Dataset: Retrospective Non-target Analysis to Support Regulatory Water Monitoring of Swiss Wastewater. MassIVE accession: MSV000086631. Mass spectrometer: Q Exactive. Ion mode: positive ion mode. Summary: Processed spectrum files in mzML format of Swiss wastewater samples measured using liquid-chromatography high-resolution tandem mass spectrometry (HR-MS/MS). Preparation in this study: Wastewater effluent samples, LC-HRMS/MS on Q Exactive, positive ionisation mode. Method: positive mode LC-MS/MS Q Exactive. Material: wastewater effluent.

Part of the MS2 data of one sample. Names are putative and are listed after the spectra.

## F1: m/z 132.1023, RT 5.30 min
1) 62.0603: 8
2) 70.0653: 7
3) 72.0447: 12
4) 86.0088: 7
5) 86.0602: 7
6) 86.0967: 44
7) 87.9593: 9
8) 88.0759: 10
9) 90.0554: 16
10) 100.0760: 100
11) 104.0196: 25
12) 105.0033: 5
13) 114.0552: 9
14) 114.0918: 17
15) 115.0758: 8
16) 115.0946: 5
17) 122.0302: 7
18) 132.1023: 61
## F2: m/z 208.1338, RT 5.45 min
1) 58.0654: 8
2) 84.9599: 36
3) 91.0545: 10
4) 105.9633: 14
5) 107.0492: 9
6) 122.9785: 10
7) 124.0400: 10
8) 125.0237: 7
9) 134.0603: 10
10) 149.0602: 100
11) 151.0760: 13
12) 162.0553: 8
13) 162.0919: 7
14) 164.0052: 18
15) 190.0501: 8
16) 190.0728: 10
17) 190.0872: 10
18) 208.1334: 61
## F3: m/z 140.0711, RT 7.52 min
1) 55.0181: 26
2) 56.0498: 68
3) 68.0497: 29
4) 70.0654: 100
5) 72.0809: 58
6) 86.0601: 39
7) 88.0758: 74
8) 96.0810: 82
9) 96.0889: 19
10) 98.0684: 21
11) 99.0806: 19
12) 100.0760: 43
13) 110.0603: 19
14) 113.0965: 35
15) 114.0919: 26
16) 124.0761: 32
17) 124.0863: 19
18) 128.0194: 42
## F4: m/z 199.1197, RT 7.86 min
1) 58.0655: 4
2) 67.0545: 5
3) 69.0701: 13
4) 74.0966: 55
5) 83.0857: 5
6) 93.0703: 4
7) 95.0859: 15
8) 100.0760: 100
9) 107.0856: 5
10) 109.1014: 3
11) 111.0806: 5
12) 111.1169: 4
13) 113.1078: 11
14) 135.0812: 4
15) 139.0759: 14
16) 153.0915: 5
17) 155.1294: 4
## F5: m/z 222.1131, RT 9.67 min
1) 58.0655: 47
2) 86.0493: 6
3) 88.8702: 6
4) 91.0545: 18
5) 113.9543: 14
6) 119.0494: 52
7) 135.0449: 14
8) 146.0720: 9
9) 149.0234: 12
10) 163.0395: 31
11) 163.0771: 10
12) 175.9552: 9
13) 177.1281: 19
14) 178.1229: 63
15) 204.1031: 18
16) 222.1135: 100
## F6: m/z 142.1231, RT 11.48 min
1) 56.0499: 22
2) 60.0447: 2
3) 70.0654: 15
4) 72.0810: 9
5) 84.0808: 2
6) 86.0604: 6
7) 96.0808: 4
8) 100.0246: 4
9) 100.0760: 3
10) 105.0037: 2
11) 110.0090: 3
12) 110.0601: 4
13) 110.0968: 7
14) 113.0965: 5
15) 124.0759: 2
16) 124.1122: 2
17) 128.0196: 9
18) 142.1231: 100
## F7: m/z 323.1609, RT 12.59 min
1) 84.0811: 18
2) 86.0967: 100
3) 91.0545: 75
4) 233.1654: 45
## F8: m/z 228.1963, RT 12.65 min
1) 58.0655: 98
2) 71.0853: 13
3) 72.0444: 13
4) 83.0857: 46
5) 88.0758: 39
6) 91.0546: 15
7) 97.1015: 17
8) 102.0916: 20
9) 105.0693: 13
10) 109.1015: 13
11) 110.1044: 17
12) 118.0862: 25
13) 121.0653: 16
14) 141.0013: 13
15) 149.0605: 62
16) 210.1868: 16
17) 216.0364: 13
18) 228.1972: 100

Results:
F1 (132.1023): Fragment formulas: 100.0760 C5H10NO+, 86.0967 C5H12N+. Likely formula C6H13NO2 ([M+H]+, ion C6H14NO2+). Confidence 0.99.
Candidates for C6H13NO2 [M+H]+, with the chance of each: Leucine, CC(C)CC(N)C(=O)O: 0.13; NAE 4:0, CCCC(=O)NCCO: 0.05; N-(2-hydroxyethyl)-2-methylpropanamide, CC(C)C(=O)NCCO: 0.03; none of these: 0.79
F2 (208.1338): The ion is C12H18NO2+.
F3 (140.0711): The ion is C7H10NO2+.
F4 (199.1197): Likely formula C8H14N4O2 ([M+H]+, ion C8H15N4O2+). Confidence 0.90.
F5 (222.1131): The ion is C12H16NO3+. Confidence 0.99.
F6 (142.1231): Fragments: 113.0965 C7H13O+, 110.0968 C7H12N+, 86.0604 C4H8NO+, 72.0810 C4H10N+, 70.0654 C4H8N+, 56.0499 C3H6N+. The ion is C8H16NO+. Confidence 1.00.
F7 (323.1609): Likely formula C16H22N2O5 ([M+H]+, ion C16H23N2O5+). Confidence 0.81.
F8 (228.1963): The ion is C13H26NO2+.
